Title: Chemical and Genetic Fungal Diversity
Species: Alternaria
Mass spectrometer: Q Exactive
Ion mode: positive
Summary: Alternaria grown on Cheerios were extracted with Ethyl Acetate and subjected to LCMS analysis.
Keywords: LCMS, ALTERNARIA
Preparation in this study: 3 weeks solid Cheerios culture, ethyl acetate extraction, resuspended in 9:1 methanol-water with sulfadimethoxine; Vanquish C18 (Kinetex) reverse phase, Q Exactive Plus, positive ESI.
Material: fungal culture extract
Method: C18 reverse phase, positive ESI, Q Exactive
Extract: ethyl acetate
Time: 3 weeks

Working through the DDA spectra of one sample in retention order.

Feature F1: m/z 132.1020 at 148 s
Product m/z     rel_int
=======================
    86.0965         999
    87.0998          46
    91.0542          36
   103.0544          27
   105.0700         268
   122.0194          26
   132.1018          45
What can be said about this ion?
Ion C6H14NO2+, likely [M+H]+ of C6H13NO2; structure open. Estimated probability 1.00.
Annotated peaks: 86.0965 C5H12N+ (CH2O2 lost); 132.1018 C6H14NO2+ (precursor)
Structure candidates for C6H13NO2 [M+H]+, most likely first: 0.15 Leucine, CC(C)CC(N)C(=O)O; 0.04 Isoleucine, CCC(C)C(N)C(=O)O; 0.04 Norleucine, CCCCC(N)C(=O)O; 0.77 something else

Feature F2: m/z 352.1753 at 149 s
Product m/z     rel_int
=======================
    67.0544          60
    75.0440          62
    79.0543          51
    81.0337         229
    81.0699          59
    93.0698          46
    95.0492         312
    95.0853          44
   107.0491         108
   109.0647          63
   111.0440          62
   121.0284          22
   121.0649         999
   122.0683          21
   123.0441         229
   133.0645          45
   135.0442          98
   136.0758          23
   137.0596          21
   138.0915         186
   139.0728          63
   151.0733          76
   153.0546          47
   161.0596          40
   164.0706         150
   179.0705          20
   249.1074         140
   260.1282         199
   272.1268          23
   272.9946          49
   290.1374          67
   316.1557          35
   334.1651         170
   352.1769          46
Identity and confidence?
Ion C18H26NO6+, likely [M+H]+ of C18H25NO6; structure open. Estimated probability 0.91.
Annotated peaks: 67.0544 C5H7+; 75.0440 C3H7O2+; 79.0543 C6H7+; 81.0337 C5H5O+; 81.0699 C6H9+; 93.0698 C7H9+; 95.0492 C6H7O+; 95.0853 C7H11+; 107.0491 C7H7O+; 109.0647 C7H9O+; 111.0440 C6H7O2+; 121.0649 C8H9O+; 123.0441 C7H7O2+; 133.0645 C9H9O+; 135.0442 C8H7O2+; 138.0915 C8H12NO+; 153.0546 C8H9O3+; 164.0706 C9H10NO2+; 260.1282 C15H18NO3+ (C3H8O3 lost); 334.1651 C18H24NO5+ (H2O lost); 352.1769 C18H26NO6+ (precursor)
Structure candidates for C18H25NO6 [M+H]+, most likely first: 0.21 CC(O)C(O)C(O)C(O)C=CC=CC(=O)NCCc1ccc(O)cc1 (in silico); 0.79 something else

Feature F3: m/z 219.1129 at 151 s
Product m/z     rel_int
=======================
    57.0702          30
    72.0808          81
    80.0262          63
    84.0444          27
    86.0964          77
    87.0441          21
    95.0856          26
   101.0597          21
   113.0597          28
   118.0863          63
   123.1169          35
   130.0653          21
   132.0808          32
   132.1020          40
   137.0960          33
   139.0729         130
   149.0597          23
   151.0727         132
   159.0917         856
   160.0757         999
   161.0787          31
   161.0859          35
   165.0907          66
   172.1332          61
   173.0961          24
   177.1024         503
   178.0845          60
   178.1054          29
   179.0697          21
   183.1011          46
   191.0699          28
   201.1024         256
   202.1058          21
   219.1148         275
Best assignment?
Ion C12H15N2O2+, likely [M+H]+ of C12H14N2O2; structure open. Estimated probability 0.84.
Annotated peaks: 72.0808 C4H10N+; 159.0917 C10H11N2+ (C2H4O2 lost); 160.0757 C10H10NO+ (C2H5NO lost); 165.0907 C10H13O2+ (C2H2N2 lost); 177.1024 C10H13N2O+ (C2H2O lost); 201.1024 C12H13N2O+ (H2O lost); 219.1148 C12H15N2O2+ (precursor)

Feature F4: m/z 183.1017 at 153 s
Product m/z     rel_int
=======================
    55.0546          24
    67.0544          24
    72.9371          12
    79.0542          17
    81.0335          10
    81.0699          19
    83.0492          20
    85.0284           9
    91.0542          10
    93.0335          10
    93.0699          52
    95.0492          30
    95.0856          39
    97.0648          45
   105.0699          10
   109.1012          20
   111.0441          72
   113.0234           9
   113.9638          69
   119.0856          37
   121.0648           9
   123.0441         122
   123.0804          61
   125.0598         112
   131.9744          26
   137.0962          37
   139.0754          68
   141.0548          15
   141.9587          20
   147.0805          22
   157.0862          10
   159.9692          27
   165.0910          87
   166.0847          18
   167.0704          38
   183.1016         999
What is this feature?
Ion formula C10H15O3+; adduct and structure open. Estimated probability 1.00.
Annotated peaks: 55.0546 C4H7+; 67.0544 C5H7+; 79.0542 C6H7+; 81.0335 C5H5O+; 81.0699 C6H9+; 83.0492 C5H7O+; 85.0284 C4H5O2+ (C6H10O lost); 91.0542 C7H7+ (C3H8O3 lost); 93.0335 C6H5O+ (C4H10O2 lost); 93.0699 C7H9+ (C3H6O3 lost); 95.0492 C6H7O+ (C4H8O2 lost); 95.0856 C7H11+ (C3H4O3 lost); 97.0648 C6H9O+ (C4H6O2 lost); 105.0699 C8H9+ (C2H6O3 lost); 109.1012 C8H13+ (C2H2O3 lost); 111.0441 C6H7O2+ (C4H8O lost); 113.0234 C5H5O3+ (C5H10 lost); 119.0856 C9H11+ (CH2O2 + H2O lost); 121.0648 C8H9O+ (C2H6O2 lost); 123.0441 C7H7O2+ (C3H8O lost); 123.0804 C8H11O+ (C2H4O2 lost); 125.0598 C7H9O2+ (C3H6O lost); 137.0962 C9H13O+ (CH2O2 lost); 139.0754 C8H11O2+ (C2H4O lost); 141.0548 C7H9O3+ (C3H6 lost); 147.0805 C10H11O+ (2 H2O lost); 157.0862 C8H13O3+ (C2H2 lost); 165.0910 C10H13O2+ (H2O lost); 167.0704 C9H11O3+ (CH4 lost); 183.1016 C10H15O3+ (precursor)

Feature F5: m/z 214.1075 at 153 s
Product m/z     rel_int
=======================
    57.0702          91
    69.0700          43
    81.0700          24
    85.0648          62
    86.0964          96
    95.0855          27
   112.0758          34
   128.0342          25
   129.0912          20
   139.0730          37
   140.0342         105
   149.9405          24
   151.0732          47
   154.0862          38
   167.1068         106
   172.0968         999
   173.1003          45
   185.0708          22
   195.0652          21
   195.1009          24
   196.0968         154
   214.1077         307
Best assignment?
Ion formula C10H16NO4+; adduct and structure open. Estimated probability 1.00.
Annotated peaks: 57.0702 C4H9+; 69.0700 C5H9+; 85.0648 C5H9O+; 86.0964 C5H12N+; 140.0342 C6H6NO3+ (C4H10O lost); 172.0968 C8H14NO3+ (C2H2O lost); 196.0968 C10H14NO3+ (H2O lost); 214.1077 C10H16NO4+ (precursor)

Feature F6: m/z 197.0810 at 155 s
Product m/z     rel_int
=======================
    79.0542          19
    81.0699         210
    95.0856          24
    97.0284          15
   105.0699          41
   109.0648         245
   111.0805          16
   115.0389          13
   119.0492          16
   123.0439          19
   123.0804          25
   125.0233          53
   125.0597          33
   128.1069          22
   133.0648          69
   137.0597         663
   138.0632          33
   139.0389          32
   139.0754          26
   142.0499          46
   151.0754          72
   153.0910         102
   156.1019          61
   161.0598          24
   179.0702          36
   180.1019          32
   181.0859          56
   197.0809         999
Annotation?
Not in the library, but it fragments like Terrein (CCCC1CC(=O)C(=O)C1=O) offset by +42.0106 = +C2H2O. So [M+H]+ of C10H12O4. Treat the relationship as a lead only.
Annotated peaks: 79.0542 C6H7+; 81.0699 C6H9+; 109.0648 C7H9O+ (C3H4O3 lost); 119.0492 C8H7O+ (C2H6O3 lost); 123.0804 C8H11O+ (C2H2O3 lost); 133.0648 C9H9O+ (CH2O2 + H2O lost); 137.0597 C8H9O2+ (C2H4O2 lost); 151.0754 C9H11O2+ (CH2O2 lost); 161.0598 C10H9O2+ (2 H2O lost); 179.0702 C10H11O3+ (H2O lost); 197.0809 C10H13O4+ (precursor)

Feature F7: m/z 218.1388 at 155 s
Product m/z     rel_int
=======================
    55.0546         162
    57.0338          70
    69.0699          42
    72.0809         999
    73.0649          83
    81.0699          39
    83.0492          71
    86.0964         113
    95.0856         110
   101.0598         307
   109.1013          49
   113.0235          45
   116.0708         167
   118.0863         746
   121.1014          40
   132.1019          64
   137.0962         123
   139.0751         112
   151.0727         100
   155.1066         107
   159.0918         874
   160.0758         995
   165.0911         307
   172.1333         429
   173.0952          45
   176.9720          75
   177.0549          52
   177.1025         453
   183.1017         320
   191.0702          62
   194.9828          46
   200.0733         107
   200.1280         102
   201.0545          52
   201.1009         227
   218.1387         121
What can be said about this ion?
Ion formula C10H20NO4+; adduct and structure open. Estimated probability 1.00.
Annotated peaks: 55.0546 C4H7+; 57.0338 C3H5O+; 69.0699 C5H9+; 72.0809 C4H10N+; 73.0649 C4H9O+; 83.0492 C5H7O+; 86.0964 C5H12N+; 95.0856 C7H11+; 101.0598 C5H9O2+; 109.1013 C8H13+; 113.0235 C5H5O3+; 116.0708 C5H10NO2+; 118.0863 C5H12NO2+; 121.1014 C9H13+ (CH7NO4 lost); 132.1019 C6H14NO2+ (C4H6O2 lost); 137.0962 C9H13O+ (CH7NO3 lost); 139.0751 C8H11O2+ (C2H9NO2 lost); 155.1066 C9H15O2+ (CH5NO2 lost); 165.0911 C10H13O2+ (2 H2O + NH3 lost); 172.1333 C9H18NO2+ (CH2O2 lost); 183.1017 C10H15O3+ (H2O + NH3 lost); 200.1280 C10H18NO3+ (H2O lost); 218.1387 C10H20NO4+ (precursor)

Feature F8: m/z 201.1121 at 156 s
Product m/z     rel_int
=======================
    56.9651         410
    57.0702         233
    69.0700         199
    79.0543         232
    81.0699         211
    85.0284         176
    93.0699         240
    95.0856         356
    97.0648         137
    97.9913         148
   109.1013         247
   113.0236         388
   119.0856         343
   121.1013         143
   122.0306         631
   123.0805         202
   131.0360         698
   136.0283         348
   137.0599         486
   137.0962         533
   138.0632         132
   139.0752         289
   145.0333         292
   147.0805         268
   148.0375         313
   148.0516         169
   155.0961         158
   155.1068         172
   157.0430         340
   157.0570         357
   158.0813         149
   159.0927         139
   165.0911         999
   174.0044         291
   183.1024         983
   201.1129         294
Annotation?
Ion formula C10H17O4+; adduct and structure open. Estimated probability 1.00.
Annotated peaks: 57.0702 C4H9+; 69.0700 C5H9+; 79.0543 C6H7+; 81.0699 C6H9+; 85.0284 C4H5O2+; 93.0699 C7H9+; 95.0856 C7H11+; 97.0648 C6H9O+; 109.1013 C8H13+ (C2H4O4 lost); 113.0236 C5H5O3+ (C5H12O lost); 119.0856 C9H11+ (CH6O4 lost); 121.1013 C9H13+ (CH4O4 lost); 123.0805 C8H11O+ (C2H6O3 lost); 137.0599 C8H9O2+ (C2H8O2 lost); 137.0962 C9H13O+ (CH2O2 + H2O lost); 139.0752 C8H11O2+ (C2H6O2 lost); 147.0805 C10H11O+ (3 H2O lost); 155.1068 C9H15O2+ (CH2O2 lost); 165.0911 C10H13O2+ (2 H2O lost); 183.1024 C10H15O3+ (H2O lost); 201.1129 C10H17O4+ (precursor)

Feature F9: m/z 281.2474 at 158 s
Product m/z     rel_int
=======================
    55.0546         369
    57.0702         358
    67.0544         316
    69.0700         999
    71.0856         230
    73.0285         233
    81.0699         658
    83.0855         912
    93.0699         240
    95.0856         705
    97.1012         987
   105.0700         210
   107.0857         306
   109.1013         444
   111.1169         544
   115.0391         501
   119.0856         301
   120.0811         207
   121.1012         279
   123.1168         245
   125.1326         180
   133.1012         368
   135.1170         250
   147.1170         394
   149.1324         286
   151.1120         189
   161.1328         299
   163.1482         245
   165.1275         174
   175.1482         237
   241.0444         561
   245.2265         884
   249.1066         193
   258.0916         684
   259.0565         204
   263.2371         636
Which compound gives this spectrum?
Tentative: FA 18:2 (C18H32O2, [M+H]+).
Annotated peaks: 57.0702 C4H9+; 67.0544 C5H7+; 69.0700 C5H9+; 71.0856 C5H11+; 81.0699 C6H9+; 83.0855 C6H11+; 93.0699 C7H9+; 95.0856 C7H11+; 97.1012 C7H13+; 105.0700 C8H9+; 107.0857 C8H11+; 109.1013 C8H13+; 111.1169 C8H15+; 119.0856 C9H11+; 121.1012 C9H13+; 123.1168 C9H15+; 125.1326 C9H17+; 133.1012 C10H13+; 135.1170 C10H15+; 147.1170 C11H15+; 149.1324 C11H17+; 151.1120 C10H15O+; 163.1482 C12H19+; 165.1275 C11H17O+; 245.2265 C18H29+ (2 H2O lost); 263.2371 C18H31O+ (H2O lost)

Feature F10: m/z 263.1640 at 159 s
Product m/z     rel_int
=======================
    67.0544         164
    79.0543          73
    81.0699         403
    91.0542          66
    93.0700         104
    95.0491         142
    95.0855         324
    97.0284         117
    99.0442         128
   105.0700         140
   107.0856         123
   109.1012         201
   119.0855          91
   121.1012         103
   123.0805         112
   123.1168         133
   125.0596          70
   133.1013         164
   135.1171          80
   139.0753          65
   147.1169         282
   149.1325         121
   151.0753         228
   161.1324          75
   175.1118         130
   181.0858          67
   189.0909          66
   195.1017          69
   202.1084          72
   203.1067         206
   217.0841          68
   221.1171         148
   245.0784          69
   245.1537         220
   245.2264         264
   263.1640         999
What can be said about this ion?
Ion formula C16H23O3+; adduct and structure open. Estimated probability 1.00.
Annotated peaks: 67.0544 C5H7+; 79.0543 C6H7+; 81.0699 C6H9+; 91.0542 C7H7+; 93.0700 C7H9+; 95.0491 C6H7O+; 95.0855 C7H11+; 97.0284 C5H5O2+; 99.0442 C5H7O2+; 105.0700 C8H9+; 107.0856 C8H11+; 109.1012 C8H13+; 119.0855 C9H11+; 121.1012 C9H13+; 123.0805 C8H11O+; 123.1168 C9H15+; 125.0596 C7H9O2+; 133.1013 C10H13+; 135.1171 C10H15+; 139.0753 C8H11O2+; 147.1169 C11H15+; 149.1325 C11H17+; 151.0753 C9H11O2+; 161.1324 C12H17+; 175.1118 C12H15O+ (C4H8O2 lost); 181.0858 C10H13O3+ (C6H10 lost); 189.0909 C12H13O2+ (C4H10O lost); 195.1017 C11H15O3+ (C5H8 lost); 203.1067 C13H15O2+ (C3H8O lost); 221.1171 C13H17O3+ (C3H6 lost); 245.1537 C16H21O2+ (H2O lost); 263.1640 C16H23O3+ (precursor)
Structure candidates for C16H24O4 [M+H-H2O]+, most likely first: 0.28 CC1CCCC=CC2CC(O)CC2C(O)C=CC(=O)O1; 0.72 something else

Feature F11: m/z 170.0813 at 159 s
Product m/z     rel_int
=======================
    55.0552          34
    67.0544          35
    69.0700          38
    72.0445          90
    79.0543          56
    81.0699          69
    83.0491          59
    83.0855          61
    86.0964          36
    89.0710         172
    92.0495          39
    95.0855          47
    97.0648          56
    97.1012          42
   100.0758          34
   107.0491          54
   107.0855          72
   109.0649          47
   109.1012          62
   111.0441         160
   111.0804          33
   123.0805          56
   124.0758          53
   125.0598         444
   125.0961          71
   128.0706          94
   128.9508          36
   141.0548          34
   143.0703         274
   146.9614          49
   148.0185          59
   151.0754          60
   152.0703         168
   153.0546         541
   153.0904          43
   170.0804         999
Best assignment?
Ion formula C8H12NO3+; adduct and structure open. Estimated probability 0.97.
Annotated peaks: 55.0552 C4H7+; 67.0544 C5H7+; 69.0700 C5H9+; 72.0445 C3H6NO+ (C5H6O2 lost); 79.0543 C6H7+ (C2H5NO3 lost); 81.0699 C6H9+ (C2H3NO3 lost); 83.0491 C5H7O+ (C3H5NO2 lost); 83.0855 C6H11+ (C2HNO3 lost); 86.0964 C5H12N+ (C3O3 lost); 92.0495 C6H6N+ (C2H6O3 lost); 95.0855 C7H11+ (CHNO3 lost); 97.0648 C6H9O+ (C2H3NO2 lost); 100.0758 C5H10NO+ (C3H2O2 lost); 107.0491 C7H7O+ (CH5NO2 lost); 109.0649 C7H9O+ (CH3NO2 lost); 111.0441 C6H7O2+ (C2H5NO lost); 111.0804 C7H11O+ (CHNO2 lost); 124.0758 C7H10NO+ (CH2O2 lost); 125.0598 C7H9O2+ (CH3NO lost); 128.0706 C6H10NO2+ (C2H2O lost); 141.0548 C7H9O3+ (CH3N lost); 143.0703 C7H11O3+ (HCN lost); 152.0703 C8H10NO2+ (H2O lost); 153.0546 C8H9O3+ (NH3 lost); 170.0804 C8H12NO3+ (precursor)

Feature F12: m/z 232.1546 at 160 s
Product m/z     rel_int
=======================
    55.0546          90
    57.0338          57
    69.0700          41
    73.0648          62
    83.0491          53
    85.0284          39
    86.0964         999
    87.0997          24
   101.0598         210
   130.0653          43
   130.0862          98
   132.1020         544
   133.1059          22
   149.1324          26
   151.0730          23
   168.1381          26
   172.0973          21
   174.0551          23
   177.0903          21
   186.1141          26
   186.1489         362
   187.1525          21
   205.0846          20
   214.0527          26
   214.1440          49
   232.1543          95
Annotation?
Ion formula C11H22NO4+; adduct and structure open. Class: Carboxylic acids and derivatives. Estimated probability 1.00.
Annotated peaks: 55.0546 C4H7+; 57.0338 C3H5O+; 69.0700 C5H9+; 73.0648 C4H9O+; 83.0491 C5H7O+; 86.0964 C5H12N+; 101.0598 C5H9O2+; 130.0653 C9H8N+; 130.0862 C6H12NO2+; 132.1020 C6H14NO2+; 186.1489 C10H20NO2+ (CH2O2 lost); 214.1440 C11H20NO3+ (H2O lost); 232.1543 C11H22NO4+ (precursor)

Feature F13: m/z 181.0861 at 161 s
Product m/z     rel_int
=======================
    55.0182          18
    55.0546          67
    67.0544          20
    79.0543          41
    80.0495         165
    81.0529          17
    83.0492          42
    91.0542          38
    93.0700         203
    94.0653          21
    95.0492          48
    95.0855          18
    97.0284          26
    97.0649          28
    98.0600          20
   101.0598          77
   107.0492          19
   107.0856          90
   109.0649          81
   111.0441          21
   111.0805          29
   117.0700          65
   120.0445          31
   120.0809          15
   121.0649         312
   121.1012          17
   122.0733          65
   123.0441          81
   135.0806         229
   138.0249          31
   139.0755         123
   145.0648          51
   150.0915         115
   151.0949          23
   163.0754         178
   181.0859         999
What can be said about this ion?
Ion formula C10H13O3+; adduct and structure open. Estimated probability 1.00.
Annotated peaks: 55.0182 C3H3O+; 55.0546 C4H7+; 67.0544 C5H7+; 79.0543 C6H7+; 83.0492 C5H7O+ (C5H6O2 lost); 91.0542 C7H7+ (C3H6O3 lost); 93.0700 C7H9+ (C3H4O3 lost); 95.0492 C6H7O+ (C4H6O2 lost); 95.0855 C7H11+ (C3H2O3 lost); 97.0284 C5H5O2+ (C5H8O lost); 97.0649 C6H9O+ (C4H4O2 lost); 101.0598 C5H9O2+ (C5H4O lost); 107.0492 C7H7O+ (C3H6O2 lost); 107.0856 C8H11+ (C2H2O3 lost); 109.0649 C7H9O+ (C3H4O2 lost); 111.0441 C6H7O2+ (C4H6O lost); 111.0805 C7H11O+ (C3H2O2 lost); 117.0700 C9H9+ (CH2O2 + H2O lost); 121.0649 C8H9O+ (C2H4O2 lost); 122.0733 C8H10O+•; 123.0441 C7H7O2+ (C3H6O lost); 135.0806 C9H11O+ (CH2O2 lost); 139.0755 C8H11O2+ (C2H2O lost); 145.0648 C10H9O+ (2 H2O lost); 163.0754 C10H11O2+ (H2O lost); 181.0859 C10H13O3+ (precursor)

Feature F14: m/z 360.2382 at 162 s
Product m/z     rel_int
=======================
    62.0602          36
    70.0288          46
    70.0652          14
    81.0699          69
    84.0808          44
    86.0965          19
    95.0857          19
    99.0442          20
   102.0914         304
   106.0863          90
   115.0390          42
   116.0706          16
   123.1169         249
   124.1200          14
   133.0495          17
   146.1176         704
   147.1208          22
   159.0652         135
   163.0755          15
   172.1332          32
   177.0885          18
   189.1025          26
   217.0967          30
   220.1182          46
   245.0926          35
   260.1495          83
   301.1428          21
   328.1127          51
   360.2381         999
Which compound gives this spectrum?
Ion C18H34NO6+, likely [M+H]+ of C18H33NO6; structure open. Estimated probability 0.97.
Annotated peaks: 62.0602 C2H8NO+; 70.0288 C3H4NO+; 81.0699 C6H9+; 84.0808 C5H10N+; 102.0914 C5H12NO+; 106.0863 C4H12NO2+; 115.0390 C5H7O3+; 123.1169 C9H15+; 146.1176 C7H16NO2+; 159.0652 C7H11O4+; 172.1332 C9H18NO2+; 220.1182 C9H18NO5+; 260.1495 C12H22NO5+; 360.2381 C18H34NO6+ (precursor)
Structure candidates for C18H33NO6 [M+H]+, most likely first: 0.04 COC(=O)CCC(=O)OC1CC(C)(C)N(OCC(C)(C)O)C(C)(C)C1; 0.03 CC(C)(O)CON1C(C)(C)CC(OC(=O)CCCC(=O)O)CC1(C)C; 0.03 CC1(C)CC(O)CC(C)(C)N1CCOCCOC(=O)CCCC(=O)O (in silico); 0.90 something else

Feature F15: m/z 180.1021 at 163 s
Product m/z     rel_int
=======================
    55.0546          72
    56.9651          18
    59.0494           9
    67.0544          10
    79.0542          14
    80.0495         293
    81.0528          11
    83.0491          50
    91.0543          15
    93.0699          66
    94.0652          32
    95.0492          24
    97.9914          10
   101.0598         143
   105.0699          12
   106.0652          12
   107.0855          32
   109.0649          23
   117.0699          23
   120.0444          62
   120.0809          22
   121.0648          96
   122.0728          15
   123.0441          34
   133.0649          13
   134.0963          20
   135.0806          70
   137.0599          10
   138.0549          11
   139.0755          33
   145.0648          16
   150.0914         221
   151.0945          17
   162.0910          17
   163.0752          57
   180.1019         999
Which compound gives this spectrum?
Ion formula C10H14NO2+; adduct and structure open. Estimated probability 0.99.
Annotated peaks: 55.0546 C4H7+; 79.0542 C6H7+; 80.0495 C5H6N+; 83.0491 C5H7O+ (C5H7NO lost); 91.0543 C7H7+ (C3H7NO2 lost); 93.0699 C7H9+ (C3H5NO2 lost); 94.0652 C6H8N+ (C4H6O2 lost); 95.0492 C6H7O+ (C4H7NO lost); 101.0598 C5H9O2+ (C5H5N lost); 105.0699 C8H9+ (C2H5NO2 lost); 106.0652 C7H8N+ (C3H6O2 lost); 107.0855 C8H11+ (C2H3NO2 lost); 109.0649 C7H9O+ (C3H5NO lost); 117.0699 C9H9+ (CH5NO2 lost); 120.0444 C7H6NO+ (C3H8O lost); 120.0809 C8H10N+ (C2H4O2 lost); 121.0648 C8H9O+ (C2H5NO lost); 123.0441 C7H7O2+ (C3H7N lost); 133.0649 C9H9O+ (CH5NO lost); 134.0963 C9H12N+ (CH2O2 lost); 135.0806 C9H11O+ (CH3NO lost); 139.0755 C8H11O2+ (C2H3N lost); 145.0648 C10H9O+ (H2O + NH3 lost); 150.0914 C9H12NO+ (CH2O lost); 162.0910 C10H12NO+ (H2O lost); 163.0752 C10H11O2+ (NH3 lost); 180.1019 C10H14NO2+ (precursor)

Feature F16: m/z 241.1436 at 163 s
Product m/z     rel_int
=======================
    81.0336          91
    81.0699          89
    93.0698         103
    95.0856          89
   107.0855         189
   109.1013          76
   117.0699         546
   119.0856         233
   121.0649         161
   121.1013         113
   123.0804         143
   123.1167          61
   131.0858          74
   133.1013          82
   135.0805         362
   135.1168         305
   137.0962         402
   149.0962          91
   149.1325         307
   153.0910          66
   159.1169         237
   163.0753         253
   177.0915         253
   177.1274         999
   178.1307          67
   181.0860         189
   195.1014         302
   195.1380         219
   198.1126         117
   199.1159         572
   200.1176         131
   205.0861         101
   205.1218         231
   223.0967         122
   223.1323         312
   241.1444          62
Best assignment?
Ion C13H21O4+, likely [M+H]+ of C13H20O4; structure open. Estimated probability 0.94.
Annotated peaks: 81.0336 C5H5O+; 81.0699 C6H9+; 93.0698 C7H9+; 95.0856 C7H11+; 107.0855 C8H11+; 109.1013 C8H13+; 117.0699 C9H9+; 119.0856 C9H11+; 121.0649 C8H9O+; 121.1013 C9H13+; 123.0804 C8H11O+; 123.1167 C9H15+; 131.0858 C10H11+; 133.1013 C10H13+; 135.0805 C9H11O+; 135.1168 C10H15+; 137.0962 C9H13O+; 149.0962 C10H13O+ (C3H8O3 lost); 149.1325 C11H17+ (C2H4O4 lost); 153.0910 C9H13O2+ (C4H8O2 lost); 159.1169 C12H15+ (CH6O4 lost); 163.0753 C10H11O2+ (C3H10O2 lost); 177.0915 C11H13O2+ (C2H8O2 lost); 177.1274 C12H17O+ (CH2O2 + H2O lost); 181.0860 C10H13O3+ (C3H8O lost); 195.1014 C11H15O3+ (C2H6O lost); 195.1380 C12H19O2+ (CH2O2 lost); 205.1218 C13H17O2+ (2 H2O lost); 223.1323 C13H19O3+ (H2O lost); 241.1444 C13H21O4+ (precursor)

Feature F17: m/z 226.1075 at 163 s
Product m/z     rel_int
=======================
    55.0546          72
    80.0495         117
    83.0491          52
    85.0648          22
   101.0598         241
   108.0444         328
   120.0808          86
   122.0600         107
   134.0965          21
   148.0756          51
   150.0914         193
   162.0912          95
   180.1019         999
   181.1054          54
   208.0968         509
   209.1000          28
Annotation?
Ion C11H16NO4+, likely [M+H]+ of C11H15NO4; structure open. Estimated probability 1.00.
Annotated peaks: 55.0546 C4H7+; 80.0495 C5H6N+; 83.0491 C5H7O+; 101.0598 C5H9O2+; 108.0444 C6H6NO+; 120.0808 C8H10N+; 122.0600 C7H8NO+; 148.0756 C9H10NO+ (C2H6O3 lost); 150.0914 C9H12NO+ (C2H4O3 lost); 162.0912 C10H12NO+ (CH2O2 + H2O lost); 180.1019 C10H14NO2+ (CH2O2 lost); 208.0968 C11H14NO3+ (H2O lost)
Structure candidates for C11H15NO4 [M+H]+, most likely first: 0.11 5-[2-formyl-5-(hydroxymethyl)pyrrol-1-yl]pentanoic acid, O=Cc1ccc(CO)n1CCCCC(=O)O (in silico); 0.89 something else

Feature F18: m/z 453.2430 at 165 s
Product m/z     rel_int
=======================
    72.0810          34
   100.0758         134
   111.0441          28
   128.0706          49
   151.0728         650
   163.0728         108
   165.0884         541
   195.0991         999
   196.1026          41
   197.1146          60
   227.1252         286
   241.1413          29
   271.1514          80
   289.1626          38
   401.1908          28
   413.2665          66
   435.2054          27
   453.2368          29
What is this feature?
Unassigned.
